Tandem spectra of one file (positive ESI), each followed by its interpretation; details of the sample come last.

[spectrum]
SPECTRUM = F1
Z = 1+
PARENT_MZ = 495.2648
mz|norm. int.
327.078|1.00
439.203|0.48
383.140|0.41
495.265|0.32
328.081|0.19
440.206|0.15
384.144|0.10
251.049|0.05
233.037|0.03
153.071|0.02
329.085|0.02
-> Composition C30H40O4P+; not identified further. Class: Organic phosphoric acids and derivatives. tR 11.9 min. CE 15.
Peak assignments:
  495.265 C30H40O4P+ precursor
  439.203 C26H32O4P+ (loss of C4H8)
  383.140 C22H24O4P+
  327.078 C18H16O4P+

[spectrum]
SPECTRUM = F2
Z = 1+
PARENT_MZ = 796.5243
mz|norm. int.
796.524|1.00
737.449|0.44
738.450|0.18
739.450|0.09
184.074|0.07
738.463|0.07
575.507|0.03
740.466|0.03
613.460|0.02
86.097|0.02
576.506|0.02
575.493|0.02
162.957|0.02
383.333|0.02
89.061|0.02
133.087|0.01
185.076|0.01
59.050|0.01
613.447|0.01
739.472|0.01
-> Lipid PC 34:2 (C42H80NO8P, [M+K]+); chains and positions are not fixed. This ion alone may not settle the call. tR 10.4 min. CE 15.
Peak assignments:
  796.524 C42H80KNO8P+ precursor
  740.466 C38H72KNO8P+ (loss of C4H8)
  738.463 C39H72KO8P+•
  737.449 C39H71KO8P+ (loss of C3H9N)
  86.097 C5H12N+

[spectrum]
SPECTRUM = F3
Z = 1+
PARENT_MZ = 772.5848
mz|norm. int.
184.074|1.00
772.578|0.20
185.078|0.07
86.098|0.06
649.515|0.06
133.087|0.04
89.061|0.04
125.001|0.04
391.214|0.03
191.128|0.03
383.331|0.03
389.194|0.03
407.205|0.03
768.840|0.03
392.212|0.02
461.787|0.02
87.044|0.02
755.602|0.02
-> Likely formula C43H82NO8P ([M+H]+, ion C43H83NO8P+). Class: Glycerophospholipids. tR 12.2 min. CE 15.
Peak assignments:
  772.578 C43H83NO8P+ precursor
  649.515 C36H74O7P+
  184.074 C5H15NO4P+
  86.098 C5H12N+

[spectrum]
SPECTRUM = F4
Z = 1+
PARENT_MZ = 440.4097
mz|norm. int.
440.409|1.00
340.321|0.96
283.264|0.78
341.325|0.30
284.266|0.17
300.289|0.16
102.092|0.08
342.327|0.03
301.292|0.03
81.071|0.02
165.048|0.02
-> Likely formula C27H53NO3 ([M+H]+, ion C27H54NO3+). Class: Fatty Acyls. tR 8.5 min. CE 15.
Ranked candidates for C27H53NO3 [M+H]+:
  CCCCCCCCCCCCCCCC(=O)OCCN1C(C)(C)CC(O)CC1(C)C (in silico) (0.21)
  not listed (0.79)
Peak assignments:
  440.409 C27H54NO3+ precursor
  340.321 C21H42NO2+
  300.289 C18H38NO2+
  283.264 C18H35O2+
  102.092 C5H12NO+

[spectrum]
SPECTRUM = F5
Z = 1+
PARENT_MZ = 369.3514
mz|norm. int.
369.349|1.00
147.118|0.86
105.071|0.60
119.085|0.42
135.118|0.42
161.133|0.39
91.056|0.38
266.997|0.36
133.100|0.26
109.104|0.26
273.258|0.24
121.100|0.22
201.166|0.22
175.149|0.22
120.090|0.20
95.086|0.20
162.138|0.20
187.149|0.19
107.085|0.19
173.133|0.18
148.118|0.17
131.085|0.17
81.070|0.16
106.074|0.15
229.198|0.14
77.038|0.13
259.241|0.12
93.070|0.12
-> Composition C27H45+; not identified further. tR 11.7 min. CE 15.
Ranked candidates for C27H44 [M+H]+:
  CC(C)CCCC(C)C1CCC2C3C=CC4=CCCCC4(C)C3CCC12C (0.06)
  C=CC(C(C)C)C(C)C1CCC2C3CC=C4CCCCC4(C)C3CCC12C (0.04)
  not listed (0.90)
Peak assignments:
  369.349 C27H45+ precursor
  273.258 C20H33+ (loss of C7H12)
  259.241 C19H31+
  187.149 C14H19+
  175.149 C13H19+
  173.133 C13H17+
  161.133 C12H17+
  147.118 C11H15+
  135.118 C10H15+
  133.100 C10H13+
  131.085 C10H11+
  121.100 C9H13+
  119.085 C9H11+
  107.085 C8H11+
  105.071 C8H9+
  95.086 C7H11+
  93.070 C7H9+
  81.070 C6H9+
  77.038 C6H5+

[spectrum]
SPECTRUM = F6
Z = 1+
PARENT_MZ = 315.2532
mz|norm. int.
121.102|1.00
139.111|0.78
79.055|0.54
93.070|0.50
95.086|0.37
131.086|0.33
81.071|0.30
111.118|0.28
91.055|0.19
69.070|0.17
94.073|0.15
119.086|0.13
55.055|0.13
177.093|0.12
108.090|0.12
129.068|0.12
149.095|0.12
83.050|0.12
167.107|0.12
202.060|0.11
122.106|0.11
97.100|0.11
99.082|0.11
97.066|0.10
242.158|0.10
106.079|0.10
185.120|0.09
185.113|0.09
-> C18H34O4, [M+H]+: Dibutyl sebacate or an isomer (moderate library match). CCCCOC(=O)CCCCCCCCC(=O)OCCCC. tR 9.9 min. CE 15.
Peak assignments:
  167.107 C10H15O2+
  139.111 C9H15O+
  131.086 C10H11+
  121.102 C9H13+
  97.066 C6H9O+
  95.086 C7H11+
  93.070 C7H9+
  91.055 C7H7+
  83.050 C5H7O+
  81.071 C6H9+
  79.055 C6H7+
  69.070 C5H9+
  55.055 C4H7+

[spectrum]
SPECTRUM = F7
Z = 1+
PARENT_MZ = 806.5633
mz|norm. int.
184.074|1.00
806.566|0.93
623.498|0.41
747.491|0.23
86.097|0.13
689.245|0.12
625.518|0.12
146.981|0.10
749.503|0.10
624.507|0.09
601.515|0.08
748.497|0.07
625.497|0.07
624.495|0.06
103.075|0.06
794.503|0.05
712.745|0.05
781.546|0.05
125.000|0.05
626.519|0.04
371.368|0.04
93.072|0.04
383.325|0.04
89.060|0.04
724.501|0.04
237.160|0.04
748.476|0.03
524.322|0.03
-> Likely formula C46H80NO8P ([M+H]+, ion C46H81NO8P+). Class: Glycerophospholipids. tR 10.3 min. CE 15.
Peak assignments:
  806.566 C46H81NO8P+ precursor
  184.074 C5H15NO4P+
  125.000 C2H6O4P+
  103.075 C5H11O2+
  86.097 C5H12N+

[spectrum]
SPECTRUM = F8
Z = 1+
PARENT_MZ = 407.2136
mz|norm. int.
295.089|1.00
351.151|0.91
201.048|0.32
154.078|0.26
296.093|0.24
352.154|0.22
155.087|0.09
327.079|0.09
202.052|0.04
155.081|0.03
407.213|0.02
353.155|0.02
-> Likely formula C26H31O2P ([M+H]+, ion C26H32O2P+). Class: Benzene and substituted derivatives. tR 9.7 min. CE 15.
Ranked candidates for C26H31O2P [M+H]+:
  (2,4-ditert-butylphenoxy)-(4-phenylphenyl)phosphinous acid, CC(C)(C)c1ccc(OP(O)c2ccc(-c3ccccc3)cc2)c(C(C)(C)C)c1 (0.10)
  not listed (0.90)
Peak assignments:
  407.213 C26H32O2P+ precursor
  351.151 C22H24O2P+ (loss of C4H8)
  295.089 C18H16O2P+

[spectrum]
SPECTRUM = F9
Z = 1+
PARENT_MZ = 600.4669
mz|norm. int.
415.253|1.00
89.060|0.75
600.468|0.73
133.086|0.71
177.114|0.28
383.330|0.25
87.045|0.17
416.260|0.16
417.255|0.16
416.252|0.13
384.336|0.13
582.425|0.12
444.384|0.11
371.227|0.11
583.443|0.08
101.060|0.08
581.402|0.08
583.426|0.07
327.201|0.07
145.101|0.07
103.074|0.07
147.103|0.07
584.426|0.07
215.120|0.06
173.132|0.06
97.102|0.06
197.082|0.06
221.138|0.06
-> Composition C30H66NO10+; not identified further. Class: Organooxygen compounds. tR 9.3 min. CE 15.
Peak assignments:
  600.468 C30H66NO10+ precursor
  583.443 C30H63O10+ (loss of NH3)
  416.252 C17H38NO10+
  415.253 C18H39O10+
  371.227 C16H35O9+
  327.201 C14H31O8+
  221.138 C10H21O5+
  197.082 C10H13O4+
  177.114 C11H15NO+•
  173.132 C13H17+
  145.101 C11H13+
  133.086 C6H13O3+
  101.060 C5H9O2+
  97.102 C7H13+
  89.060 C4H9O2+
  87.045 C4H7O2+

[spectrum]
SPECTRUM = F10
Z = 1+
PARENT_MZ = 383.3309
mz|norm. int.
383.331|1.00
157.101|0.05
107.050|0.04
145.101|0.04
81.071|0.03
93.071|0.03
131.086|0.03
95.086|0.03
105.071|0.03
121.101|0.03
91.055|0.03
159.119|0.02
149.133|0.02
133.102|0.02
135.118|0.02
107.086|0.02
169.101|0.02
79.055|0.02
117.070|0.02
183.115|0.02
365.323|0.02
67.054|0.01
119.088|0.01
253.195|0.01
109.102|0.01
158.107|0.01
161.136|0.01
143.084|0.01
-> Composition C27H43O+; not identified further. tR 9.4 min. CE 15.
Peak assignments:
  383.331 C27H43O+ precursor
  365.323 C27H41+ (loss of H2O)
  253.195 C19H25+
  169.101 C13H13+
  157.101 C12H13+
  149.133 C11H17+
  145.101 C11H13+
  133.102 C10H13+
  131.086 C10H11+
  121.101 C9H13+
  117.070 C9H9+
  109.102 C8H13+
  107.086 C8H11+
  107.050 C7H7O+
  105.071 C8H9+
  95.086 C7H11+
  93.071 C7H9+
  91.055 C7H7+
  81.071 C6H9+
  79.055 C6H7+
  67.054 C5H7+

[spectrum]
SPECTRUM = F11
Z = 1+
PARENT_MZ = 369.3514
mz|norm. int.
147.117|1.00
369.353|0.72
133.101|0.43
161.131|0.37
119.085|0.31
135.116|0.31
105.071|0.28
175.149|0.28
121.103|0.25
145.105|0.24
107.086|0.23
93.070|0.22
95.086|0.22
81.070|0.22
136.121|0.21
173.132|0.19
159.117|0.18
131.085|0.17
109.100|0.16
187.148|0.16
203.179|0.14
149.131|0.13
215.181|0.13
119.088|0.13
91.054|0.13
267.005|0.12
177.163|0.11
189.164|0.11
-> Composition C27H45+; not identified further. Class: Steroids and steroid derivatives. tR 12.5 min. CE 15.
Peak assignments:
  369.353 C27H45+ precursor
  215.181 C16H23+
  203.179 C15H23+
  189.164 C14H21+
  187.148 C14H19+
  177.163 C13H21+
  175.149 C13H19+
  173.132 C13H17+
  159.117 C12H15+
  147.117 C11H15+
  135.116 C10H15+
  133.101 C10H13+
  131.085 C10H11+
  119.085 C9H11+
  109.100 C8H13+
  107.086 C8H11+
  105.071 C8H9+
  95.086 C7H11+
  93.070 C7H9+
  91.054 C7H7+
  81.070 C6H9+

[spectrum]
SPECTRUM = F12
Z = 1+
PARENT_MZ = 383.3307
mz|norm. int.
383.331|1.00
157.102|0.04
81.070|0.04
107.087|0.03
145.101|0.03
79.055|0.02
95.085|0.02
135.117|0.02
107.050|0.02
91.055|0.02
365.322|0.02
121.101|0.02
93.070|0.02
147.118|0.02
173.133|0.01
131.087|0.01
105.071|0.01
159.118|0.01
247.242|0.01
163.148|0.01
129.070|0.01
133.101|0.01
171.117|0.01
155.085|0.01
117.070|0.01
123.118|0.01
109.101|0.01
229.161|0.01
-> Composition C27H43O+; not identified further. tR 9.8 min. CE 15.
Peak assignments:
  383.331 C27H43O+ precursor
  365.322 C27H41+ (loss of H2O)
  247.242 C18H31+
  173.133 C13H17+
  171.117 C13H15+
  163.148 C12H19+
  159.118 C12H15+
  157.102 C12H13+
  155.085 C12H11+
  145.101 C11H13+
  135.117 C10H15+
  133.101 C10H13+
  131.087 C10H11+
  129.070 C10H9+
  123.118 C9H15+
  121.101 C9H13+
  117.070 C9H9+
  109.101 C8H13+
  107.087 C8H11+
  107.050 C7H7O+
  105.071 C8H9+
  95.085 C7H11+
  93.070 C7H9+
  91.055 C7H7+
  81.070 C6H9+
  79.055 C6H7+

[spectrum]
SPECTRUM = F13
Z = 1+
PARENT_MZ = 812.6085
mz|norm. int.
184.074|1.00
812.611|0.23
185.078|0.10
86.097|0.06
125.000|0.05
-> Lipid PC 38:3 (C46H86NO8P, [M+H]+); chains and positions are not fixed. tR 12.7 min. CE 15.
Peak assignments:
  812.611 C46H87NO8P+ precursor
  184.074 C5H15NO4P+
  125.000 C2H6O4P+
  86.097 C5H12N+

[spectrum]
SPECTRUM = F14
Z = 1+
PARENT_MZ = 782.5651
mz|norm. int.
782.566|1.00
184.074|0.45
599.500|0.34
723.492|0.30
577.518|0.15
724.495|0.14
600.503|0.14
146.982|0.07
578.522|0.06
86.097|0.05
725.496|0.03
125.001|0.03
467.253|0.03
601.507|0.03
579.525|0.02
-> Composition C42H82NNaO8P+; not identified further. Class: Glycerophospholipids. tR 13.4 min. CE 15.
Peak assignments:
  782.566 C42H82NNaO8P+ precursor
  723.492 C39H73NaO8P+ (loss of C3H9N)
  467.253 C23H41NaO6P+
  146.982 C2H5NaO4P+
  86.097 C5H12N+

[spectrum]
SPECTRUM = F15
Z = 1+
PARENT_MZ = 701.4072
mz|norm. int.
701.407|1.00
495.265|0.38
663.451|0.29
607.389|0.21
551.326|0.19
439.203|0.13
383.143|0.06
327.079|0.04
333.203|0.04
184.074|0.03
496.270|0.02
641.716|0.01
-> Composition C42H63KO4P+; not identified further. This ion alone may not settle the call. tR 11.9 min. CE 15.

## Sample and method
Acquired on: Waters SYNAPT G2-S
